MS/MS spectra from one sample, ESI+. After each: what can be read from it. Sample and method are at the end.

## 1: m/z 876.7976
95.0855  197 C7H11+; 97.1012  99 C7H13+; 109.1011  139 C8H13+; 121.1011  79 C9H13+;
123.1166  77 C9H15+; 135.1166  83 C10H15+; 239.2367  62 C16H31O+; 247.2416  57 C18H31+;
265.2522  170 C18H33O+; 575.5025  132 C37H67O4+; 576.5065  59; 577.5173  1000 C37H69O4+;
579.5304  145 C37H71O4+; 603.5327  620 C39H71O4+
Assignment: Level 3: TG 52:2 | C55H102O6 | [M+NH4]+. Retention 73.1 min.

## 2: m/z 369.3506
95.0855  65 C7H11+; 109.1011  79 C8H13+; 135.1167  112 C10H15+; 147.1167  158 C11H15+;
149.1323  58 C11H17+; 161.1323  147 C12H17+; 175.1478  67 C13H19+; 189.1634  49 C14H21+;
215.1788  55 C16H23+; 233.2261  47 C17H29+; 243.2103  64 C18H27+; 259.2415  54 C19H31+;
287.2729  49 C21H35+ (loss of C6H10); 369.3512  1000 precursor
Assignment: The ion is C27H45+. Confidence 1.00. Retention 73.7 min.

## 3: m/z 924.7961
95.0855  715 C7H11+; 105.0699  315 C8H9+; 109.1011  526 C8H13+; 119.0854  402 C9H11+;
121.1011  437 C9H13+; 133.1011  343 C10H13+; 135.1167  344 C10H15+; 203.1790  442 C15H23+;
339.2890  387 C21H39O3+; 577.5173  330 C37H69O4+; 603.5330  1000 C39H71O4+; 625.5172  560 C41H69O4+;
627.5322  412 C41H71O4+; 651.5325  360 C43H71O4+
Assignment: Lipid: TG 56:6 (C59H102O6, [M+NH4]+). Retention 73.8 min.

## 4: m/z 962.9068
95.0855  270 C7H11+; 97.1012  149 C7H13+; 109.1011  210 C8H13+; 111.1168  94 C8H15+;
121.1011  77 C9H13+; 123.1168  116 C9H15+; 137.1323  74 C10H17+; 239.2365  86 C16H31O+;
265.2524  190 C18H33O+; 577.5177  926 C37H69O4+; 605.5493  263 C39H73O4+; 661.6117  274 C43H81O4+;
663.6274  1000 C43H83O4+; 689.6425  855 C45H85O4+
Assignment: [M+NH4]+ of TG 58:1, C61H116O6 (rule-based lipid annotation). Retention 73.8 min.

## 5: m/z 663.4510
95.0856  70; 109.1011  48; 350.3782  70; 352.3939  80;
439.2025  188 C26H32O4P+; 495.2656  1000 C30H40O4P+; 551.3275  453 C34H48O4P+; 607.3908  93 C38H56O4P+ (loss of C4H8);
644.7078  77
Assignment: [M+H]+, C42H63O4P, CC(C)(C)c1ccc(OP(=O)(Oc2ccc(C(C)(C)C)cc2C(C)(C)C)Oc2ccc(C(C)(C)C)cc2C(C)(C)C)c(C(C)(C)C)c1, Tris(2,4-di-tert-butylphenyl)phosphate [level 2]. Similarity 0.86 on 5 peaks. Retention 73.9 min.

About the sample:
Source: Mus musculus; MERS coronavirus
Instrument: LTQ Orbitrap Velos
This injection: dose: 5x10^6 pfu; time: day 4; strain: C57BL/6J-hDPP4; method: lipidomics LC-MS/MS positive mode, LTQ Orbitrap Velos, HSS T3; treatment: icMERS-CoV MA1 infection, 5x10^6 pfu; material: lung
Study: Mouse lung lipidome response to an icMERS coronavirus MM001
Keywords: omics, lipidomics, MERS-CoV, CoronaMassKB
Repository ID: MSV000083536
